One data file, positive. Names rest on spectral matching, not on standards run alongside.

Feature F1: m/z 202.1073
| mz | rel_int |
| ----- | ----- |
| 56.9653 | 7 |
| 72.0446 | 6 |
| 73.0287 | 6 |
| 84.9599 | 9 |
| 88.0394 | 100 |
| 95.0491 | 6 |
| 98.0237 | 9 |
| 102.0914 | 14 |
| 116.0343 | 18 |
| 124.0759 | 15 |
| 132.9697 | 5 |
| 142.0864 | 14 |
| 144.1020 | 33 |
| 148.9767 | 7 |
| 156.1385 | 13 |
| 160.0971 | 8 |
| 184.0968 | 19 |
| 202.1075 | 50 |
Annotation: Composition C9H16NO4+; not identified further. Estimated probability 1.00. It comes off at 0.5 min.
Annotated peaks: 202.1075 = C9H16NO4+ (precursor) | 184.0968 = C9H14NO3+ (loss of H2O) | 160.0971 = C7H14NO3+ (loss of C2H2O) | 144.1020 = C7H14NO2+ (loss of C2H2O2) | 142.0864 = C7H12NO2+ (loss of C2H4O2) | 124.0759 = C7H10NO+ (loss of C2H6O3) | 116.0343 = C4H6NO3+ (loss of C5H10O) | 102.0914 = C5H12NO+ (loss of C4H4O3) | 98.0237 = C4H4NO2+ (loss of C5H12O2) | 95.0491 = C6H7O+ (loss of C3H9NO3) | 88.0394 = C3H6NO2+ (loss of C6H10O2) | 73.0287 = C3H5O2+ (loss of C6H11NO2) | 72.0446 = C3H6NO+ (loss of C6H10O3)

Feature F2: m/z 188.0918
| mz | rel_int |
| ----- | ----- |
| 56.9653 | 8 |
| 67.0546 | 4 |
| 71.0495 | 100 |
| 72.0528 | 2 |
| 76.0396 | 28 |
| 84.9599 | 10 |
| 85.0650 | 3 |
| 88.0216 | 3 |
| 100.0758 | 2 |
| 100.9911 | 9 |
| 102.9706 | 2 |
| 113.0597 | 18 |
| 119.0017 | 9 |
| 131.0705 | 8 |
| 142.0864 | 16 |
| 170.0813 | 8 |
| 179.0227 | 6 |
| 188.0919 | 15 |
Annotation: Composition C8H14NO4+; not identified further. Estimated probability 1.00. It comes off at 0.5 min.
Structure candidates for C8H13NO4 [M+H]+, most likely first: CCCC(=O)CC(=O)NCC(=O)O (in silico): 0.08 | 2-[[2-(oxolan-2-yl)acetyl]amino]acetic acid, O=C(O)CNC(=O)CC1CCCO1: 0.07 | not listed: 0.85
Annotated peaks: 188.0919 = C8H14NO4+ (precursor) | 170.0813 = C8H12NO3+ (loss of H2O) | 142.0864 = C7H12NO2+ (loss of CH2O2) | 131.0705 = C6H11O3+ (loss of C2H3NO) | 113.0597 = C6H9O2+ (loss of C2H5NO2) | 76.0396 = C2H6NO2+ (loss of C6H8O2) | 71.0495 = C4H7O+ (loss of C4H7NO3)

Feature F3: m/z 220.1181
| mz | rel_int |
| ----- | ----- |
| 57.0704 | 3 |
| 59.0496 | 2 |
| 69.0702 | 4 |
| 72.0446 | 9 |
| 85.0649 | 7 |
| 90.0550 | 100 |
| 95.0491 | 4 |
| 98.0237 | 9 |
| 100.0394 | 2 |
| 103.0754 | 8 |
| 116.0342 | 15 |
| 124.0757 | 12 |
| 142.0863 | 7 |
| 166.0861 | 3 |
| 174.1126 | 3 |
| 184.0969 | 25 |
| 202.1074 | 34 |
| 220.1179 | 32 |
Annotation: Neutral formula C9H17NO5 ([M+H]+); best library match pantothenic acid, SMILES CC(C)(CO)C(O)C(=O)NCCC(=O)O. It comes off at 0.5 min.
Annotated peaks: 220.1179 = C9H18NO5+ (precursor) | 202.1074 = C9H16NO4+ (loss of H2O) | 184.0969 = C9H14NO3+ (loss of 2 H2O) | 174.1126 = C8H16NO3+ (loss of CH2O2) | 166.0861 = C9H12NO2+ (loss of 3 H2O) | 142.0863 = C7H12NO2+ (loss of C2H6O3) | 124.0757 = C7H10NO+ (loss of C2H8O4) | 116.0342 = C4H6NO3+ from *C(=O)NCCC(=O)O | 103.0754 = C5H11O2+ from *C(O)C(C)(C)CO | 100.0394 = C4H6NO2+ (loss of C5H12O3) | 98.0237 = C4H4NO2+ (loss of C5H14O3) | 95.0491 = C6H7O+ (loss of C3H11NO4) | 90.0550 = C3H8NO2+ (loss of C6H10O3) | 85.0649 = C5H9O+ (loss of C4H9NO4) | 72.0446 = C3H6NO+ (loss of C6H12O4) | 69.0702 = C5H9+ (loss of C4H9NO5) | 59.0496 = C3H7O+ (loss of C6H11NO4) | 57.0704 = C4H9+ (loss of C5H9NO5)

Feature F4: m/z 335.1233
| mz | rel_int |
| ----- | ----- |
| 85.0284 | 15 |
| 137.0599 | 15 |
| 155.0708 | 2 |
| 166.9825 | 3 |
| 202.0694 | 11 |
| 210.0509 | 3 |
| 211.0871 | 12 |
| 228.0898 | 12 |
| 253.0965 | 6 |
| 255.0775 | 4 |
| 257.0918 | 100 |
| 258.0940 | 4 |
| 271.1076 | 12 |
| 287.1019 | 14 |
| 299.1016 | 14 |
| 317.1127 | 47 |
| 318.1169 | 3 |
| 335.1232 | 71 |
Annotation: Ion C16H19N2O6+, likely [M+H]+ of C16H18N2O6; structure open. Estimated probability 0.95. It comes off at 0.6 min.
Annotated peaks: 335.1232 = C16H19N2O6+ (precursor) | 317.1127 = C16H17N2O5+ (loss of H2O) | 299.1016 = C16H15N2O4+ (loss of 2 H2O) | 287.1019 = C15H15N2O4+ (loss of CH4O2) | 271.1076 = C15H15N2O3+ (loss of CH2O2 + H2O) | 257.0918 = C14H13N2O3+ (loss of C2H6O3) | 253.0965 = C15H13N2O2+ (loss of CH6O4) | 228.0898 = C13H12N2O2+• | 211.0871 = C13H11N2O+ (loss of C3H8O5) | 137.0599 = C8H9O2+ (loss of C8H10N2O4) | 85.0284 = C4H5O2+

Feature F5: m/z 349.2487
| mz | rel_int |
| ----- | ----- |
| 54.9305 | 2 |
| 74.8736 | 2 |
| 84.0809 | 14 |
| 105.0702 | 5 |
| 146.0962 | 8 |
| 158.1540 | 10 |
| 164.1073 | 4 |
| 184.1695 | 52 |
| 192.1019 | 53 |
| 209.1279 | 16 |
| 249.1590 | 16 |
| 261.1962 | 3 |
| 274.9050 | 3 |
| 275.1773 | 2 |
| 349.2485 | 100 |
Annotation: Ion C20H33N2O3+, likely [M+H]+ of C20H32N2O3; structure open. Estimated probability 0.87. It comes off at 0.6 min.
Structure candidates for C20H32N2O3 [M+H]+, most likely first: CC1(C)CC(O)CC(C)(C)N1CCNC(Cc1ccccc1)C(=O)O (in silico): 0.22 | not listed: 0.78
Annotated peaks: 349.2485 = C20H33N2O3+ (precursor) | 261.1962 = C16H25N2O+ (loss of C4H8O2) | 249.1590 = C14H21N2O2+ (loss of C6H12O) | 209.1279 = C11H17N2O2+ (loss of C9H16O) | 192.1019 = C11H14NO2+ (loss of C9H19NO) | 184.1695 = C11H22NO+ (loss of C9H11NO2) | 164.1073 = C10H14NO+ (loss of C10H19NO2) | 158.1540 = C9H20NO+ (loss of C11H13NO2) | 146.0962 = C10H12N+ | 105.0702 = C8H9+ | 84.0809 = C5H10N+

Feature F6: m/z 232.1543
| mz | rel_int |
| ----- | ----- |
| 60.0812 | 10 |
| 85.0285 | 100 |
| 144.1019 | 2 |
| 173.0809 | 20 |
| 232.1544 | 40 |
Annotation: Lipid CAR 4:0 (C11H22NO4, [M]+), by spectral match. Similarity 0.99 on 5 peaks. It comes off at 0.6 min.
Annotated peaks: 232.1544 = C11H22NO4+ (precursor) | 173.0809 = C8H13O4+ (loss of C3H9N) | 144.1019 = C7H14NO2+ (loss of C4H8O2) | 85.0285 = C4H5O2+ (loss of C7H17NO2) | 60.0812 = C3H10N+ (loss of C8H12O4)

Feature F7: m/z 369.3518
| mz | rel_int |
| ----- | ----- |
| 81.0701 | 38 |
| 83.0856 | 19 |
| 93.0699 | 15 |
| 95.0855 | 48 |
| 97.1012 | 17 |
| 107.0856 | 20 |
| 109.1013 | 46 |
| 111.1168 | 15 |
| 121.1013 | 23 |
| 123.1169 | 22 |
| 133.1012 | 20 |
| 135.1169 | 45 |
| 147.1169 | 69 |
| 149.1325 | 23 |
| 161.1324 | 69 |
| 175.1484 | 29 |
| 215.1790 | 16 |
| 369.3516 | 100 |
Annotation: Composition C27H45+; not identified further. Estimated probability 1.00. It comes off at 0.6 min.
Annotated peaks: 369.3516 = C27H45+ (precursor) | 215.1790 = C16H23+ (loss of C11H22) | 175.1484 = C13H19+ (loss of C14H26) | 161.1324 = C12H17+ | 149.1325 = C11H17+ | 147.1169 = C11H15+ | 135.1169 = C10H15+ | 133.1012 = C10H13+ | 123.1169 = C9H15+ | 121.1013 = C9H13+ | 111.1168 = C8H15+ | 109.1013 = C8H13+ | 107.0856 = C8H11+ | 97.1012 = C7H13+ | 95.0855 = C7H11+ | 93.0699 = C7H9+ | 83.0856 = C6H11+ | 81.0701 = C6H9+

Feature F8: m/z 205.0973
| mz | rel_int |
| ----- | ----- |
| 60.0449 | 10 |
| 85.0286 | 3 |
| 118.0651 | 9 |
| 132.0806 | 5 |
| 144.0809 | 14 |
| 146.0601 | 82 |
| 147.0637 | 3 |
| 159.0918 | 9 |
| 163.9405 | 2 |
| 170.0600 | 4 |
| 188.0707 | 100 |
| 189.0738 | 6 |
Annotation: Tryptophan, C11H12N2O2, [M+H]+, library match (level 2). SMILES NC(Cc1c[nH]c2ccccc12)C(=O)O Ambiguous: O=C(O)CNCc1c[nH]c2ccccc12 fits too. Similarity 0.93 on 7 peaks. It comes off at 0.8 min.
Annotated peaks: 188.0707 = C11H10NO2+ (loss of NH3) | 170.0600 = C11H8NO+ (loss of H2O + NH3) | 159.0918 = C10H11N2+ (loss of CH2O2) | 146.0601 = C9H8NO+ (loss of C2H5NO) | 144.0809 = C10H10N+ (loss of CH3NO2) | 132.0806 = C9H10N+ (loss of C2H3NO2) | 118.0651 = C8H8N+ (loss of C3H5NO2)
